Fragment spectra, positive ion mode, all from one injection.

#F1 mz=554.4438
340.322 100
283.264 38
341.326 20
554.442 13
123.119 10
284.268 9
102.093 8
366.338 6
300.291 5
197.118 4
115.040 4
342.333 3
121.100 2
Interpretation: The ion is C32H60NO6+. (p = 0.96). It comes off at 449 s.
Annotated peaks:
102.093 C5H12NO+
123.119 C9H15+
197.118 C11H17O3+
283.264 C18H35O2+
300.291 C18H38NO2+
340.322 C21H42NO2+
366.338 C23H44NO2+ (loss of C9H16O4)
554.442 C32H60NO6+ precursor

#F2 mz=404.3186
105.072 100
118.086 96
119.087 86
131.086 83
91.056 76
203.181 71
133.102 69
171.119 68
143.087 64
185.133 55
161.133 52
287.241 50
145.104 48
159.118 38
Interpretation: FA 20:4 amide of valine, C25H41NO3, [M+H]+ (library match). It comes off at 462 s.
Annotated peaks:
91.056 C7H7+
105.072 C8H9+
118.086 C5H12NO2+
119.087 C9H11+
131.086 C10H11+
133.102 C10H13+
143.087 C11H11+
159.118 C12H15+
161.133 C12H17+
171.119 C13H15+
185.133 C14H17+
203.181 C15H23+
287.241 C20H31O+ (loss of C5H11NO2)

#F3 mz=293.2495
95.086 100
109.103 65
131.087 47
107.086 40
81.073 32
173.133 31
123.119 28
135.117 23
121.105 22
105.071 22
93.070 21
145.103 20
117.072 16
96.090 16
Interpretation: The ion is C19H33O2+. (p = 1.00). It comes off at 441 s.
Annotated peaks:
93.070 C7H9+
95.086 C7H11+ (loss of C12H22O2)
105.071 C8H9+ (loss of C11H24O2)
107.086 C8H11+ (loss of C11H22O2)
109.103 C8H13+ (loss of C11H20O2)
117.072 C9H9+ (loss of C10H24O2)
123.119 C9H15+ (loss of C10H18O2)
131.087 C10H11+ (loss of C9H22O2)
135.117 C10H15+ (loss of C9H18O2)
145.103 C11H13+ (loss of C8H20O2)

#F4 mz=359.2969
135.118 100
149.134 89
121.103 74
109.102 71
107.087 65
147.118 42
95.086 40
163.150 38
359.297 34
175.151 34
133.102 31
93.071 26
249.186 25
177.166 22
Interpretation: The ion is C24H39O2+. Class: Steroids and steroid derivatives. (p = 1.00). It comes off at 414 s.
Annotated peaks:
93.071 C7H9+
95.086 C7H11+
107.087 C8H11+
109.102 C8H13+
121.103 C9H13+
133.102 C10H13+
135.118 C10H15+
147.118 C11H15+
149.134 C11H17+
163.150 C12H19+ (loss of C12H20O2)
175.151 C13H19+ (loss of C11H20O2)
177.166 C13H21+ (loss of C11H18O2)
249.186 C16H25O2+ (loss of C8H14)
359.297 C24H39O2+ precursor

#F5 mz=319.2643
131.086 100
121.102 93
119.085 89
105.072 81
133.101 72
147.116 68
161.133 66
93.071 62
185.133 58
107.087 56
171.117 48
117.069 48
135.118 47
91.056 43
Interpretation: Tentative: FA 20:4 methyl ester (C21H34O2, [M+H]+). It comes off at 524 s.
Annotated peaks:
93.071 C7H9+
105.072 C8H9+
107.087 C8H11+
119.085 C9H11+
121.102 C9H13+ (loss of C12H22O2)
131.086 C10H11+ (loss of C11H24O2)
133.101 C10H13+ (loss of C11H22O2)
135.118 C10H15+ (loss of C11H20O2)
147.116 C11H15+ (loss of C10H20O2)
161.133 C12H17+ (loss of C9H18O2)
171.117 C13H15+ (loss of C8H20O2)

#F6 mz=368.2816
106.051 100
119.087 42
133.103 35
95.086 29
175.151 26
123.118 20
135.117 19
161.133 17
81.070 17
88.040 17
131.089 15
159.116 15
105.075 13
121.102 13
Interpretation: The ion is C21H38NO4+. (p = 1.00). It comes off at 411 s.
Annotated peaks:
81.070 C6H9+
88.040 C3H6NO2+
95.086 C7H11+
106.051 C3H8NO3+
119.087 C9H11+
121.102 C9H13+
123.118 C9H15+
133.103 C10H13+
135.117 C10H15+
159.116 C12H15+
161.133 C12H17+

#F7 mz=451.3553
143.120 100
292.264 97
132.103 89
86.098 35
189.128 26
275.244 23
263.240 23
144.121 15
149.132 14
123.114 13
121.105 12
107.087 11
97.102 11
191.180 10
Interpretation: C26H47N2O4+; most likely C26H46N2O4 as [M+H]+. No structure assigned. (p = 0.94). It comes off at 448 s.
Annotated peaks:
86.098 C5H12N+
97.102 C7H13+
107.087 C8H11+
132.103 C6H14NO2+
143.120 C7H15N2O+
149.132 C11H17+
189.128 C13H17O+
191.180 C14H23+
263.240 C18H31O+ (loss of C8H16N2O3)
292.264 C19H34NO+ (loss of C7H13NO3)

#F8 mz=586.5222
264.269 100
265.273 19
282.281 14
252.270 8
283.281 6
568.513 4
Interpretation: C38H68NO3+; most likely C38H67NO3 as [M+H]+. No structure assigned. (p = 0.97). It comes off at 600 s.
Annotated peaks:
252.270 C17H34N+
264.269 C18H34N+
282.281 C18H36NO+

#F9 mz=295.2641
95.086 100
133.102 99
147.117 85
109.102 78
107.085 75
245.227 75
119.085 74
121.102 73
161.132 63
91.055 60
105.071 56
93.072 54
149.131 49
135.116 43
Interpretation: The ion is C19H35O2+. (p = 1.00). It comes off at 530 s.
Annotated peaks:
91.055 C7H7+
93.072 C7H9+
95.086 C7H11+
105.071 C8H9+ (loss of C11H26O2)
107.085 C8H11+ (loss of C11H24O2)
109.102 C8H13+ (loss of C11H22O2)
119.085 C9H11+ (loss of C10H24O2)
121.102 C9H13+ (loss of C10H22O2)
133.102 C10H13+ (loss of C9H22O2)
135.116 C10H15+ (loss of C9H20O2)
147.117 C11H15+ (loss of C8H20O2)
245.227 C18H29+ (loss of CH6O2)

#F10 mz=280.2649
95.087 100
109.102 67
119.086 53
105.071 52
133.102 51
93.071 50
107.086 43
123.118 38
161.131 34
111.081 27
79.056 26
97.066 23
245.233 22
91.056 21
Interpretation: The ion is C18H34NO+. (p = 0.99). It comes off at 446 s.
Annotated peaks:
79.056 C6H7+
91.056 C7H7+ (loss of C11H27NO)
93.071 C7H9+ (loss of C11H25NO)
95.087 C7H11+ (loss of C11H23NO)
97.066 C6H9O+ (loss of C12H25N)
105.071 C8H9+ (loss of C10H25NO)
107.086 C8H11+ (loss of C10H23NO)
109.102 C8H13+ (loss of C10H21NO)
111.081 C7H11O+ (loss of C11H23N)
119.086 C9H11+ (loss of C9H23NO)
123.118 C9H15+ (loss of C9H19NO)
133.102 C10H13+ (loss of C8H21NO)

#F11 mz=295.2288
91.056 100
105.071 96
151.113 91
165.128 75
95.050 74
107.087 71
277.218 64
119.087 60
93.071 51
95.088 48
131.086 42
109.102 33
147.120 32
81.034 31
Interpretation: [M+H]+ of C18H30O3. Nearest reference: FA 18:3;O; the fit is partial. It comes off at 403 s.
Annotated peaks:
81.034 C5H5O+
91.056 C7H7+
93.071 C7H9+
95.050 C6H7O+
95.088 C7H11+
105.071 C8H9+ (loss of C10H22O3)
107.087 C8H11+ (loss of C10H20O3)
109.102 C8H13+ (loss of C10H18O3)
119.087 C9H11+ (loss of C9H20O3)
131.086 C10H11+ (loss of C8H20O3)
151.113 C10H15O+ (loss of C8H16O2)
165.128 C11H17O+ (loss of C7H14O2)
277.218 C18H29O2+ (loss of H2O)

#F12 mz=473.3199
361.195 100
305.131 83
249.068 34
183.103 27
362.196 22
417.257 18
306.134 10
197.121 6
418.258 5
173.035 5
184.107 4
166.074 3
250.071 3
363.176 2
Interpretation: C29H46O3P+; most likely C29H45O3P as [M+H]+. No structure assigned. Class: Benzene and substituted derivatives. (p = 0.92). It comes off at 543 s.
Annotated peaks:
173.035 C7H10O3P+
249.068 C13H14O3P+
305.131 C17H22O3P+ (loss of C12H24)
361.195 C21H30O3P+ (loss of C8H16)
417.257 C25H38O3P+ (loss of C4H8)
Ranked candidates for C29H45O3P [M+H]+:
CC(C)(C)c1ccc(OP(C)(=O)Oc2ccc(C(C)(C)C)cc2C(C)(C)C)c(C(C)(C)C)c1 25%
bis(2,4-ditert-butylphenyl) methyl phosphite, COP(Oc1ccc(C(C)(C)C)cc1C(C)(C)C)Oc1ccc(C(C)(C)C)cc1C(C)(C)C 14%
Cc1cc(C(C)(C)C)c(OP(O)Oc2ccc(C(C)(C)C)cc2C(C)(C)C)c(C(C)(C)C)c1 11%
none of these 50%

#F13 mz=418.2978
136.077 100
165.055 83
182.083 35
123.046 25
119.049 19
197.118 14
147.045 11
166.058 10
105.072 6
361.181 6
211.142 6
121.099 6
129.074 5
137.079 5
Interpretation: C25H40NO4+; most likely C25H39NO4 as [M+H]+. No structure assigned. Class: Carboxylic acids and derivatives. (p = 0.92). It comes off at 423 s.
Annotated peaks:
105.072 C8H9+
119.049 C8H7O+
123.046 C7H7O2+
136.077 C8H10NO+
147.045 C9H7O2+
165.055 C9H9O3+
182.083 C9H12NO3+
197.118 C11H17O3+

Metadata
Organism: Mus musculus
Acquired on: impact
Sample: extract: methanol-water (1:1); material: caecum tissue; method: C18 RP-UHPLC, Bruker Maxis Impact, positive ESI; health: healthy
Title: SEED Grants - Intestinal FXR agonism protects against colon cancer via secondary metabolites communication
Keywords: SEED Grants, Mouse, GNPS, Metabolomics
